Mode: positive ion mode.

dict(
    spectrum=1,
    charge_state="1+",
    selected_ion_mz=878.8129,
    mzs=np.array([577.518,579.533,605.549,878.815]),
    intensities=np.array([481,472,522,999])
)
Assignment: [M+NH4]+ of TG 52:1, C55H104O6 (rule-based lipid annotation). Only the total of carbons and double bonds is known. Observed at 653 s.
Fragment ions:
- 577.518 C37H69O4+
- 579.533 C37H71O4+
- 605.549 C39H73O4+
- 878.815 C55H108NO6+ (precursor)

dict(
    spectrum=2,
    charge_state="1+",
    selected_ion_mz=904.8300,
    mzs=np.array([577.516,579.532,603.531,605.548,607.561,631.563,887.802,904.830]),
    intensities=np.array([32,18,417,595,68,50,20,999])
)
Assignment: triacylglycerol; TG 54:2; C57H106O6; [M+NH4]+. Only the total of carbons and double bonds is known. Observed at 656 s.
Fragment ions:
- 577.516 C37H69O4+
- 603.531 C39H71O4+
- 605.548 C39H73O4+
- 631.563 C41H75O4+
- 904.830 C57H110NO6+ (precursor)

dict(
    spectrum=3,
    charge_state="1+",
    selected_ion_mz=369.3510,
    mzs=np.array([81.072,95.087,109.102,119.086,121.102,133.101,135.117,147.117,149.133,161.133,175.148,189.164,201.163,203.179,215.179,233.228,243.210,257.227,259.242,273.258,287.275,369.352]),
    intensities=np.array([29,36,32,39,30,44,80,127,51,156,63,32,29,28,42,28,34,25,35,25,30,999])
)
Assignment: Ion formula C27H45+; adduct and structure open. Class: Steroids and steroid derivatives. Estimated probability 1.00. Observed at 665 s.
Fragment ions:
- 119.086 C9H11+
- 121.102 C9H13+
- 133.101 C10H13+
- 135.117 C10H15+
- 147.117 C11H15+
- 149.133 C11H17+
- 161.133 C12H17+
- 175.148 C13H19+ loss of C14H26
- 189.164 C14H21+ loss of C13H24
- 201.163 C15H21+ loss of C12H24
- 203.179 C15H23+ loss of C12H22
- 215.179 C16H23+ loss of C11H22
- 233.228 C17H29+ loss of C10H16
- 243.210 C18H27+ loss of C9H18
- 257.227 C19H29+ loss of C8H16
- 259.242 C19H31+ loss of C8H14
- 273.258 C20H33+ loss of C7H12
- 287.275 C21H35+ loss of C6H10
- 369.352 C27H45+ (precursor)

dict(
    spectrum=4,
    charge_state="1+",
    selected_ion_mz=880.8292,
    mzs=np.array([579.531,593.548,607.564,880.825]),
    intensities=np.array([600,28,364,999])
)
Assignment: Lipid: TG 52:0 (C55H106O6, [M+NH4]+). Only the total of carbons and double bonds is known. Observed at 667 s.
Fragment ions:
- 593.548 C38H73O4+
- 607.564 C39H75O4+
- 880.825 C55H110NO6+ (precursor)

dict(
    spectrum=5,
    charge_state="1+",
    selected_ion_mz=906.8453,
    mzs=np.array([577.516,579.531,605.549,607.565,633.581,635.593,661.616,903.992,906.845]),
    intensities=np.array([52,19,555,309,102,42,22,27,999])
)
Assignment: Lipid: TG 54:1 (C57H108O6, [M+NH4]+). Sum composition; the individual chains are not resolved. Observed at 668 s.
Fragment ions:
- 577.516 C37H69O4+
- 605.549 C39H73O4+
- 607.565 C39H75O4+
- 633.581 C41H77O4+
- 635.593 C41H79O4+
- 661.616 C43H81O4+
- 906.845 C57H112NO6+ (precursor)

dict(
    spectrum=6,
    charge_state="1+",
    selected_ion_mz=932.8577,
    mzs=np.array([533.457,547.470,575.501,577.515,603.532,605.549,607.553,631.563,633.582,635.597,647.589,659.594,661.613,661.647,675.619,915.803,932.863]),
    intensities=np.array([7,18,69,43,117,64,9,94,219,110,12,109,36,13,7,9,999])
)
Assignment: triacylglycerol; TG 56:2; C59H110O6; [M+NH4]+. Observed at 669 s.
Fragment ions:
- 547.470 C35H63O4+
- 575.501 C37H67O4+
- 603.532 C39H71O4+
- 605.549 C39H73O4+
- 631.563 C41H75O4+
- 633.582 C41H77O4+
- 635.597 C41H79O4+
- 659.594 C43H79O4+
- 661.613 C43H81O4+
- 661.647 C44H85O3+
- 932.863 C59H114NO6+ (precursor)

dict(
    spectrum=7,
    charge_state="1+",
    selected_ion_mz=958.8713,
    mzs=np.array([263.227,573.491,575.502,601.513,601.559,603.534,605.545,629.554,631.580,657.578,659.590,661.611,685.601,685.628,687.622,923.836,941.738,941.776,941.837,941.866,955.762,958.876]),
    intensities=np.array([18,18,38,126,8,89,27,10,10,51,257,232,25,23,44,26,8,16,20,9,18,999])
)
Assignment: Lipid: TG 58:3 (C61H112O6, [M+NH4]+). Sum composition; the individual chains are not resolved. Observed at 670 s.
Fragment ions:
- 573.491 C37H65O4+
- 575.502 C37H67O4+
- 603.534 C39H71O4+
- 657.578 C43H77O4+
- 661.611 C43H81O4+
- 958.876 C61H116NO6+ (precursor)

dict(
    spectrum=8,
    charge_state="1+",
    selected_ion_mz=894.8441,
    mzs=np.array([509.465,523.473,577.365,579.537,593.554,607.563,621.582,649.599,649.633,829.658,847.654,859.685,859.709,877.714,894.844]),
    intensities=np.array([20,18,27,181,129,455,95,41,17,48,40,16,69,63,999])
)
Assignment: Level 3: TG 53:0 | C56H108O6 | [M+NH4]+. Only the total of carbons and double bonds is known. Observed at 672 s.
Fragment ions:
- 523.473 C33H63O4+
- 579.537 C37H71O4+
- 593.554 C38H73O4+
- 607.563 C39H75O4+
- 621.582 C40H77O4+
- 894.844 C56H112NO6+ (precursor)

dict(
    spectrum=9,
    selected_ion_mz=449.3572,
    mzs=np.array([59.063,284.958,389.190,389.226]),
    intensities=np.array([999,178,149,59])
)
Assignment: No annotation. Observed at 677 s.

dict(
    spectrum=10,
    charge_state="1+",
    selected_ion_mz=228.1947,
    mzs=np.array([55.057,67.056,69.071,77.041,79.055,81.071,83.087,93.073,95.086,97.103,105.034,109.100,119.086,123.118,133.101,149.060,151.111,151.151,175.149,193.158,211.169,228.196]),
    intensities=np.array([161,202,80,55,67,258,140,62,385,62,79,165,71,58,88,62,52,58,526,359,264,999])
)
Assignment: Ion formula C13H26NO2+; adduct and structure open. Class: Fatty Acyls. Estimated probability 1.00. Observed at 1099 s.
Fragment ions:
- 79.055 C6H7+ loss of C7H19NO2
- 95.086 C7H11+ loss of C6H15NO2
- 109.100 C8H13+ loss of C5H13NO2
- 119.086 C9H11+ loss of C4H15NO2
- 133.101 C10H13+ loss of C3H13NO2
- 151.111 C10H15O+ loss of C3H11NO
- 175.149 C13H19+ loss of 2 H2O + NH3
- 193.158 C13H21O+ loss of H2O + NH3
- 211.169 C13H23O2+ loss of NH3
- 228.196 C13H26NO2+ (precursor)

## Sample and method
Run type: pooled QC
Study: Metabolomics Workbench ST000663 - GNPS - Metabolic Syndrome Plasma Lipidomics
